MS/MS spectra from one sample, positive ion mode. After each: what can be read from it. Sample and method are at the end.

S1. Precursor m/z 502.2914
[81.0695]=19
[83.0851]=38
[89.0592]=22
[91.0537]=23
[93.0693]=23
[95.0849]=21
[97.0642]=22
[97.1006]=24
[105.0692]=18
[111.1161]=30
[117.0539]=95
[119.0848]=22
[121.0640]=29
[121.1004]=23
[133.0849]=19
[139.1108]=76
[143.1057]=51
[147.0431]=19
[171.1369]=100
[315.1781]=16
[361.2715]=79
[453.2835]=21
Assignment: lysophosphatidylethanolamine; LPE 20:4; C25H44NO7P; [M+H]+. Retention time: 587 s.
Peak assignments: 361.2715 C23H37O3+ | 171.1369 C10H19O2+ | 147.0431 C9H7O2+ | 143.1057 C8H15O2+ | 139.1108 C9H15O+ | 121.1004 C9H13+ | 121.0640 C8H9O+ | 119.0848 C9H11+ | 117.0539 C5H9O3+ | 111.1161 C8H15+ | 105.0692 C8H9+ | 97.1006 C7H13+ | 97.0642 C6H9O+ | 95.0849 C7H11+ | 93.0693 C7H9+ | 91.0537 C7H7+ | 83.0851 C6H11+ | 81.0695 C6H9+

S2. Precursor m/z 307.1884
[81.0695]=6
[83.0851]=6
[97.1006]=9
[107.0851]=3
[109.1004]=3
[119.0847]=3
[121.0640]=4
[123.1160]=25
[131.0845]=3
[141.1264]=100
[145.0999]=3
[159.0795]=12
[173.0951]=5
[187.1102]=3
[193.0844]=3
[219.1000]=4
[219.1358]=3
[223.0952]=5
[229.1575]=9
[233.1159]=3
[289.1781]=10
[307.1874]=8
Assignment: The ion is C18H27O4+. Confidence 0.98. Retention time: 597 s.
Peak assignments: 307.1874 precursor | 289.1781 C18H25O3+ | 229.1575 C16H21O+ | 223.0952 C12H15O4+ | 173.0951 C12H13O+ | 159.0795 C11H11O+ | 141.1264 C9H17O+ | 123.1160 C9H15+ | 97.1006 C7H13+ | 83.0851 C6H11+ | 81.0695 C6H9+

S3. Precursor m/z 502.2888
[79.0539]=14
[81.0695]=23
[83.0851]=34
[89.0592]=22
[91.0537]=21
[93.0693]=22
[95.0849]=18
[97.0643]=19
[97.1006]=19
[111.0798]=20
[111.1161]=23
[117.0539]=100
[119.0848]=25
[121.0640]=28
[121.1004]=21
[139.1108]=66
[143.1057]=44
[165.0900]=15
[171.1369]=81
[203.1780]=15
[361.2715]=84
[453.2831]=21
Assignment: LPE 20:4, C25H44NO7P, [M+H]+; lysophosphatidylethanolamine by its class-specific fragments. Retention time: 588 s.
Peak assignments: 361.2715 C23H37O3+ | 203.1780 C15H23+ | 171.1369 C10H19O2+ | 165.0900 C10H13O2+ | 143.1057 C8H15O2+ | 139.1108 C9H15O+ | 121.1004 C9H13+ | 121.0640 C8H9O+ | 119.0848 C9H11+ | 117.0539 C5H9O3+ | 111.1161 C8H15+ | 111.0798 C7H11O+ | 97.1006 C7H13+ | 97.0643 C6H9O+ | 95.0849 C7H11+ | 93.0693 C7H9+ | 91.0537 C7H7+ | 83.0851 C6H11+ | 81.0695 C6H9+ | 79.0539 C6H7+

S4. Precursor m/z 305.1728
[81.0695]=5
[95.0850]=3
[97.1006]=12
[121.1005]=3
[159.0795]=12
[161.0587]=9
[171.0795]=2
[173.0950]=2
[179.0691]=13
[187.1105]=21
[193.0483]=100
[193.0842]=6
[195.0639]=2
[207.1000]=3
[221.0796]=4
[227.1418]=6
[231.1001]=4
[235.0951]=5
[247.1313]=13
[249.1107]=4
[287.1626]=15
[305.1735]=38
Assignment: The ion is C18H25O4+. Confidence 0.98. Retention time: 616 s.
Peak assignments: 305.1735 precursor | 287.1626 C18H23O3+ | 249.1107 C14H17O4+ | 247.1313 C15H19O3+ | 235.0951 C13H15O4+ | 227.1418 C16H19O+ | 221.0796 C12H13O4+ | 193.0842 C11H13O3+ | 193.0483 C10H9O4+ | 187.1105 C13H15O+ | 179.0691 C10H11O3+ | 161.0587 C10H9O2+ | 159.0795 C11H11O+ | 97.1006 C7H13+ | 81.0695 C6H9+

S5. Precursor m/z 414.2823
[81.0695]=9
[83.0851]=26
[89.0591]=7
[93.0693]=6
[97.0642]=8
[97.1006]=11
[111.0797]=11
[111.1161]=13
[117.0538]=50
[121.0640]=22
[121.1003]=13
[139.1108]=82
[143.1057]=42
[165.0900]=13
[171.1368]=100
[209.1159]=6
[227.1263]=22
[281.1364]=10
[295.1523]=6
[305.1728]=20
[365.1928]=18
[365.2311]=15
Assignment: Likely formula C22H36O6 ([M+NH4]+, ion C22H40NO6+). Confidence 0.96. Retention time: 590 s.
Peak assignments: 227.1263 C12H19O4+ | 209.1159 C12H17O3+ | 171.1368 C10H19O2+ | 165.0900 C10H13O2+ | 143.1057 C8H15O2+ | 139.1108 C9H15O+ | 121.1003 C9H13+ | 121.0640 C8H9O+ | 117.0538 C5H9O3+ | 111.1161 C8H15+ | 111.0797 C7H11O+ | 97.1006 C7H13+ | 97.0642 C6H9O+ | 93.0693 C7H9+ | 83.0851 C6H11+ | 81.0695 C6H9+

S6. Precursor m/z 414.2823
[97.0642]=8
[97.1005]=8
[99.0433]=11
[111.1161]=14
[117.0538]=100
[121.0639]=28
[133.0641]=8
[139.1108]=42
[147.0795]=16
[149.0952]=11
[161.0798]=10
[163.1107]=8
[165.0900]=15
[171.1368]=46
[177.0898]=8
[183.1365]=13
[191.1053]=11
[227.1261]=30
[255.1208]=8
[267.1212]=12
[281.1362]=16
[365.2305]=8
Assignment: Likely formula C22H36O6 ([M+NH4]+, ion C22H40NO6+). Confidence 0.95. Retention time: 596 s.
Peak assignments: 365.2305 C21H33O5+ | 255.1208 C13H19O5+ | 227.1261 C12H19O4+ | 191.1053 C12H15O2+ | 183.1365 C11H19O2+ | 177.0898 C11H13O2+ | 171.1368 C10H19O2+ | 165.0900 C10H13O2+ | 163.1107 C11H15O+ | 161.0798 C7H13O4+ | 149.0952 C10H13O+ | 147.0795 C10H11O+ | 139.1108 C9H15O+ | 133.0641 C9H9O+ | 121.0639 C8H9O+ | 117.0538 C5H9O3+ | 111.1161 C8H15+ | 99.0433 C5H7O2+ | 97.1005 C7H13+ | 97.0642 C6H9O+

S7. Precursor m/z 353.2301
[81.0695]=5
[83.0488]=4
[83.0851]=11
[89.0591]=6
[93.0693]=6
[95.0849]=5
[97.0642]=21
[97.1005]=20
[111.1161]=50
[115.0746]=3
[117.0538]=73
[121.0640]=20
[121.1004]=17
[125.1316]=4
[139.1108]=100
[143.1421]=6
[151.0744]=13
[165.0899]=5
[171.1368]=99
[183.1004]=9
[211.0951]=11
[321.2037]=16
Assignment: Likely formula C20H32O5 ([M+H]+, ion C20H33O5+). Confidence 0.99. Retention time: 586 s.
Peak assignments: 321.2037 C19H29O4+ | 211.0951 C11H15O4+ | 183.1004 C10H15O3+ | 171.1368 C10H19O2+ | 165.0899 C10H13O2+ | 151.0744 C9H11O2+ | 143.1421 C9H19O+ | 139.1108 C9H15O+ | 121.1004 C9H13+ | 121.0640 C8H9O+ | 117.0538 C5H9O3+ | 111.1161 C8H15+ | 97.1005 C7H13+ | 97.0642 C6H9O+ | 95.0849 C7H11+ | 93.0693 C7H9+ | 83.0851 C6H11+ | 81.0695 C6H9+

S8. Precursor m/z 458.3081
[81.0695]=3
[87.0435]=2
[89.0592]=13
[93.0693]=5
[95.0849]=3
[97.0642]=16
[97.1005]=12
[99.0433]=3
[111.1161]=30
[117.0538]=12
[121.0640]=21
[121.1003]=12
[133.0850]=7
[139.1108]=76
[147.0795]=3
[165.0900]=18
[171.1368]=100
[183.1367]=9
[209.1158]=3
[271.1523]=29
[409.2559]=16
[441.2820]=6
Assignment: Likely formula C24H40O7 ([M+NH4]+, ion C24H44NO7+). Confidence 0.99. Retention time: 585 s.
Peak assignments: 441.2820 C24H41O7+ | 409.2559 C23H37O6+ | 271.1523 C14H23O5+ | 183.1367 C11H19O2+ | 171.1368 C10H19O2+ | 165.0900 C10H13O2+ | 139.1108 C9H15O+ | 121.1003 C9H13+ | 121.0640 C8H9O+ | 117.0538 C5H9O3+ | 111.1161 C8H15+ | 97.1005 C7H13+ | 97.0642 C6H9O+ | 93.0693 C7H9+

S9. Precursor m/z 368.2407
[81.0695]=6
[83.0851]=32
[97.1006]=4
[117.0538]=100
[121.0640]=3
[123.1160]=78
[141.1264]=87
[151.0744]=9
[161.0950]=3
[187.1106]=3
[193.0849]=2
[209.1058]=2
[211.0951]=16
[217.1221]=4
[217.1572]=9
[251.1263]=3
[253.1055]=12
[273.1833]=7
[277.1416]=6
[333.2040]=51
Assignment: The ion is C20H34NO5+. Confidence 1.00. Retention time: 591 s.
Peak assignments: 333.2040 C20H29O4+ | 273.1833 C18H25O2+ | 253.1055 C13H17O5+ | 217.1572 C15H21O+ | 211.0951 C11H15O4+ | 151.0744 C9H11O2+ | 141.1264 C9H17O+ | 123.1160 C9H15+ | 117.0538 C5H9O3+ | 83.0851 C6H11+ | 81.0695 C6H9+

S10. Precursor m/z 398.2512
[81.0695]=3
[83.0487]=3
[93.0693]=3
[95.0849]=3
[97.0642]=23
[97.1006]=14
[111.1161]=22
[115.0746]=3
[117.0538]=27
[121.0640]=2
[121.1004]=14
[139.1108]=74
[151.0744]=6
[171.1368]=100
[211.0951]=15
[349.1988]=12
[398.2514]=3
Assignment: The ion is C21H36NO6+. Confidence 0.99. Retention time: 615 s.
Peak assignments: 398.2514 precursor | 349.1988 C20H29O5+ | 211.0951 C11H15O4+ | 171.1368 C10H19O2+ | 151.0744 C9H11O2+ | 139.1108 C9H15O+ | 121.1004 C9H13+ | 117.0538 C5H9O3+ | 111.1161 C8H15+ | 97.1006 C7H13+ | 97.0642 C6H9O+

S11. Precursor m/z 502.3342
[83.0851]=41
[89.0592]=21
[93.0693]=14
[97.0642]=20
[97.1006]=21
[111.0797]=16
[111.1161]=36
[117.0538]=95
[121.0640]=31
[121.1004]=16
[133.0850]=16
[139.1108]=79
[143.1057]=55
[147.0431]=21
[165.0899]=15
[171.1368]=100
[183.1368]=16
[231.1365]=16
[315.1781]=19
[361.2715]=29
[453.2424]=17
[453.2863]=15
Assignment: Likely formula C26H44O8 ([M+NH4]+, ion C26H48NO8+). Confidence 0.98. Retention time: 586 s.
Peak assignments: 361.2715 C23H37O3+ | 315.1781 C16H27O6+ | 231.1365 C15H19O2+ | 183.1368 C11H19O2+ | 171.1368 C10H19O2+ | 165.0899 C10H13O2+ | 147.0431 C9H7O2+ | 143.1057 C8H15O2+ | 139.1108 C9H15O+ | 133.0850 C6H13O3+ | 121.1004 C9H13+ | 121.0640 C8H9O+ | 117.0538 C5H9O3+ | 111.1161 C8H15+ | 111.0797 C7H11O+ | 97.1006 C7H13+ | 97.0642 C6H9O+ | 93.0693 C7H9+ | 89.0592 C4H9O2+ | 83.0851 C6H11+

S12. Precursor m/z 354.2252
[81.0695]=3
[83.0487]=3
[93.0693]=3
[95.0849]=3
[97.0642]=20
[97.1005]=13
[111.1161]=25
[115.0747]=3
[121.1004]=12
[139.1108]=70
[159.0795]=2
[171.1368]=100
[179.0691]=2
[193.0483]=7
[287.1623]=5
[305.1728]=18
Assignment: Likely formula C19H28O5 ([M+NH4]+, ion C19H32NO5+). Confidence 0.98. Retention time: 614 s.
Peak assignments: 305.1728 C18H25O4+ | 287.1623 C18H23O3+ | 193.0483 C10H9O4+ | 171.1368 C10H19O2+ | 139.1108 C9H15O+ | 121.1004 C9H13+ | 111.1161 C8H15+ | 97.1005 C7H13+ | 97.0642 C6H9O+

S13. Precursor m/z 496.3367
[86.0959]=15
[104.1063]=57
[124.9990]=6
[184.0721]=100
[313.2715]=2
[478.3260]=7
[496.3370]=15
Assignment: [M+H]+ of LPC 16:0, C24H50NO7P (rule-based lipid annotation). Retention time: 594 s.
Peak assignments: 496.3370 precursor | 478.3260 C24H49NO6P+ | 184.0721 C5H15NO4P+ | 124.9990 C2H6O4P+ | 104.1063 C5H14NO+ | 86.0959 C5H12N+

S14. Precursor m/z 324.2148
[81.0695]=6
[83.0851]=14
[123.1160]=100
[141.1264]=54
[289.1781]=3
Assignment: The ion is C18H30NO4+. Class: Benzene and substituted derivatives. Confidence 1.00. Retention time: 592 s.
Peak assignments: 141.1264 C9H17O+ | 123.1160 C9H15+ | 83.0851 C6H11+ | 81.0695 C6H9+

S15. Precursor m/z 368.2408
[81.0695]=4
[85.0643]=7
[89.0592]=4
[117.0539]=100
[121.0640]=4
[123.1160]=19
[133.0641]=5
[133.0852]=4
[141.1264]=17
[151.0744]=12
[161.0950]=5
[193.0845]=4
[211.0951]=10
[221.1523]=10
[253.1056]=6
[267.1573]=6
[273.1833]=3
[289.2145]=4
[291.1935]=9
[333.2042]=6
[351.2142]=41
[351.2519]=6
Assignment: Likely formula C20H30O5 ([M+NH4]+, ion C20H34NO5+). Confidence 0.94. Retention time: 611 s.
Peak assignments: 351.2142 C20H31O5+ | 333.2042 C20H29O4+ | 291.1935 C18H27O3+ | 267.1573 C15H23O4+ | 253.1056 C13H17O5+ | 221.1523 C14H21O2+ | 211.0951 C11H15O4+ | 161.0950 C11H13O+ | 151.0744 C9H11O2+ | 141.1264 C9H17O+ | 133.0641 C9H9O+ | 123.1160 C9H15+ | 117.0539 C5H9O3+ | 85.0643 C5H9O+ | 81.0695 C6H9+

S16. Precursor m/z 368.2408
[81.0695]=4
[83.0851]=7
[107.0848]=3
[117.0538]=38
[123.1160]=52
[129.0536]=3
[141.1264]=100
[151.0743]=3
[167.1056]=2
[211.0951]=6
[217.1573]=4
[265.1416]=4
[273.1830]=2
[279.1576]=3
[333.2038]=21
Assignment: The ion is C20H34NO5+. Confidence 1.00. Retention time: 597 s.
Peak assignments: 333.2038 C20H29O4+ | 211.0951 C11H15O4+ | 141.1264 C9H17O+ | 123.1160 C9H15+ | 117.0538 C5H9O3+ | 83.0851 C6H11+ | 81.0695 C6H9+

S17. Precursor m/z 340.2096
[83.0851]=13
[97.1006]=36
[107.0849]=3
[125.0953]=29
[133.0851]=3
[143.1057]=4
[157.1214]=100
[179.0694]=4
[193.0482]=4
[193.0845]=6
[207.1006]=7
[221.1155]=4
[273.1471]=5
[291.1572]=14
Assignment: Likely formula C18H26O5 ([M+NH4]+, ion C18H30NO5+). Confidence 0.99. Retention time: 603 s.
Peak assignments: 291.1572 C17H23O4+ | 273.1471 C17H21O3+ | 207.1006 C12H15O3+ | 193.0845 C11H13O3+ | 157.1214 C9H17O2+ | 143.1057 C8H15O2+ | 125.0953 C8H13O+ | 97.1006 C7H13+ | 83.0851 C6H11+

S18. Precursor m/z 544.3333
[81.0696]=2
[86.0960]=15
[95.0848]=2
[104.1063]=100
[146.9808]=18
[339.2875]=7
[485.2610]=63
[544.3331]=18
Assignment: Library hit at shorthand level: LPC 18:1 | C26H52NO7P | [M+Na]+. Retention time: 605 s.
Peak assignments: 544.3331 precursor | 485.2610 C23H43NaO7P+ | 339.2875 C21H39O3+ | 146.9808 C2H5NaO4P+ | 104.1063 C5H14NO+ | 95.0848 C7H11+ | 86.0960 C5H12N+ | 81.0696 C6H9+

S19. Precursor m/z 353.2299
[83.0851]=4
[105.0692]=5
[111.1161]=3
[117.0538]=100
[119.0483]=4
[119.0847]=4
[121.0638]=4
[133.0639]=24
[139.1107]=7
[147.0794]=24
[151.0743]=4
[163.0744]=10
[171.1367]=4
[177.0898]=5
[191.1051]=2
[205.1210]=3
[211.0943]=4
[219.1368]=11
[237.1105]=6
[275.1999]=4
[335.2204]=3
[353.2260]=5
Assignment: The ion is C20H33O5+. Confidence 1.00. Retention time: 599 s.
Peak assignments: 353.2260 precursor | 237.1105 C13H17O4+ | 219.1368 C14H19O2+ | 211.0943 C11H15O4+ | 177.0898 C11H13O2+ | 171.1367 C10H19O2+ | 163.0744 C10H11O2+ | 147.0794 C10H11O+ | 139.1107 C9H15O+ | 133.0639 C9H9O+ | 121.0638 C8H9O+ | 119.0483 C8H7O+ | 117.0538 C5H9O3+ | 105.0692 C8H9+

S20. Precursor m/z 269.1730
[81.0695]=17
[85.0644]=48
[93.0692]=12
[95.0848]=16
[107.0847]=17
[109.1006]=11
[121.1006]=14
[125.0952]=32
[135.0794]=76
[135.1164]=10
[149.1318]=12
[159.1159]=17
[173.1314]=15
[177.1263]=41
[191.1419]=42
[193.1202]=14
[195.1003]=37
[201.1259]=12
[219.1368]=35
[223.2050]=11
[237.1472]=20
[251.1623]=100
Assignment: The ion is C15H25O4+. Confidence 0.99. Retention time: 607 s.
Peak assignments: 251.1623 C15H23O3+ | 237.1472 C14H21O3+ | 219.1368 C14H19O2+ | 201.1259 C14H17O+ | 195.1003 C11H15O3+ | 193.1202 C12H17O2+ | 191.1419 C13H19O+ | 177.1263 C12H17O+ | 173.1314 C13H17+ | 159.1159 C12H15+ | 149.1318 C11H17+ | 135.1164 C10H15+ | 135.0794 C9H11O+ | 125.0952 C8H13O+ | 121.1006 C9H13+ | 109.1006 C8H13+ | 107.0847 C8H11+ | 95.0848 C7H11+ | 93.0692 C7H9+ | 85.0644 C5H9O+ | 81.0695 C6H9+

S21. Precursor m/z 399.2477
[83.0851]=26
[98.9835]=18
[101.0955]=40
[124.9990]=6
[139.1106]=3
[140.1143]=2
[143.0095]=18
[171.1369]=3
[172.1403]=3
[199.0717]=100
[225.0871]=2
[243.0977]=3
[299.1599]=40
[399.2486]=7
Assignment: Tri(butoxyethyl)phosphate, C18H39O7P, [M+H]+, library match (level 2). SMILES CCCCOCCOP(=O)(OCCOCCCC)OCCOCCCC. Belongs to Organic acids and derivatives > Organic phosphoric acids and derivatives. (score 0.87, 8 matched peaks). Retention time: 617 s.
Peak assignments: 399.2486 precursor | 299.1599 C12H28O6P+ from *OP(=O)(OCCOCCCC)OCCOCCCC | 243.0977 C8H20O6P+ | 225.0871 C8H18O5P+ | 199.0717 C6H16O5P+ | 143.0095 C2H8O5P+ | 124.9990 C2H6O4P+ | 101.0955 C6H13O+ from *CCOCCCC | 98.9835 H4O4P+ | 83.0851 C6H11+

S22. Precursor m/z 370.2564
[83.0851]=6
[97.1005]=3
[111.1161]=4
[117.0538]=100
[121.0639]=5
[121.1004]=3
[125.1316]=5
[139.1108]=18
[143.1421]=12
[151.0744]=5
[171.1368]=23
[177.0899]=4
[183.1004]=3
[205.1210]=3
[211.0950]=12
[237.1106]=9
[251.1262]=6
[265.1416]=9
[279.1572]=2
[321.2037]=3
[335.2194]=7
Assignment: Likely formula C20H32O5 ([M+NH4]+, ion C20H36NO5+). Confidence 0.98. Retention time: 589 s.
Peak assignments: 335.2194 C20H31O4+ | 211.0950 C11H15O4+ | 177.0899 C11H13O2+ | 171.1368 C10H19O2+ | 151.0744 C9H11O2+ | 143.1421 C9H19O+ | 139.1108 C9H15O+ | 125.1316 C9H17+ | 121.0639 C8H9O+ | 117.0538 C5H9O3+ | 111.1161 C8H15+ | 83.0851 C6H11+

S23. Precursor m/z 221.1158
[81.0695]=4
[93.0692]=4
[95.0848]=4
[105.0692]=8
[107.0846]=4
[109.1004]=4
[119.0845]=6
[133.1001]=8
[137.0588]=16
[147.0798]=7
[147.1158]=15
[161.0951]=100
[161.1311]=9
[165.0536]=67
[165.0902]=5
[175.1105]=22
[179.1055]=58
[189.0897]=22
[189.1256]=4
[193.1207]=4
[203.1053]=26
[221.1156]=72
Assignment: The ion is C13H17O3+. Confidence 1.00. Retention time: 617 s.
Peak assignments: 221.1156 precursor | 203.1053 C13H15O2+ | 193.1207 C12H17O2+ | 189.0897 C12H13O2+ | 179.1055 C11H15O2+ | 175.1105 C12H15O+ | 165.0902 C10H13O2+ | 165.0536 C9H9O3+ | 161.0951 C11H13O+ | 147.1158 C11H15+ | 147.0798 C10H11O+ | 137.0588 C8H9O2+ | 133.1001 C10H13+ | 119.0845 C9H11+ | 109.1004 C8H13+ | 105.0692 C8H9+ | 95.0848 C7H11+ | 93.0692 C7H9+ | 81.0695 C6H9+

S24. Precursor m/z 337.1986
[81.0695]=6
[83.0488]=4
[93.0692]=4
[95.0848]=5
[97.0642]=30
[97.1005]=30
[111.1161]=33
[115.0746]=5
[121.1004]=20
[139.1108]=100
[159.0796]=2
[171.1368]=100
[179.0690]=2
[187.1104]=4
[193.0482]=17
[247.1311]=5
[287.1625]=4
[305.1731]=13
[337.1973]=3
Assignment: Likely formula C19H28O5 ([M+H]+, ion C19H29O5+). Confidence 0.99. Retention time: 616 s.
Peak assignments: 337.1973 precursor | 305.1731 C18H25O4+ | 247.1311 C15H19O3+ | 193.0482 C10H9O4+ | 187.1104 C13H15O+ | 171.1368 C10H19O2+ | 139.1108 C9H15O+ | 121.1004 C9H13+ | 115.0746 C6H11O2+ | 111.1161 C8H15+ | 97.1005 C7H13+ | 97.0642 C6H9O+ | 95.0848 C7H11+ | 93.0692 C7H9+ | 83.0488 C5H7O+ | 81.0695 C6H9+

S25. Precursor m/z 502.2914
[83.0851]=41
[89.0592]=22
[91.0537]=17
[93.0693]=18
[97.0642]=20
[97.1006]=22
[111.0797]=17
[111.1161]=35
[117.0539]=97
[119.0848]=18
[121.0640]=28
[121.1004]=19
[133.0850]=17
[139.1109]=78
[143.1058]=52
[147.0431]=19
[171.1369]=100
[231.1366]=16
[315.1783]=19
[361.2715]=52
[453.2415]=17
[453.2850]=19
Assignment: Level 3: LPE 20:4 | C25H44NO7P | [M+H]+. Retention time: 587 s.
Peak assignments: 361.2715 C23H37O3+ | 231.1366 C15H19O2+ | 171.1369 C10H19O2+ | 147.0431 C9H7O2+ | 143.1058 C8H15O2+ | 139.1109 C9H15O+ | 121.1004 C9H13+ | 121.0640 C8H9O+ | 119.0848 C9H11+ | 117.0539 C5H9O3+ | 111.1161 C8H15+ | 111.0797 C7H11O+ | 97.1006 C7H13+ | 97.0642 C6H9O+ | 93.0693 C7H9+ | 91.0537 C7H7+ | 83.0851 C6H11+

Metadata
Source given for the study: environmental samples
Instrument: Q Exactive
Study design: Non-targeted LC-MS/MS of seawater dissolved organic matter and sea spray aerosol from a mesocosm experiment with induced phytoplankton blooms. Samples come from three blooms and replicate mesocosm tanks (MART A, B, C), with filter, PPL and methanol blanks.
Extract: PPL solid-phase extraction
Setting: BEAST 2018 mesocosm experiment
Bloom: 3
Material: seawater dissolved organic matter
Project: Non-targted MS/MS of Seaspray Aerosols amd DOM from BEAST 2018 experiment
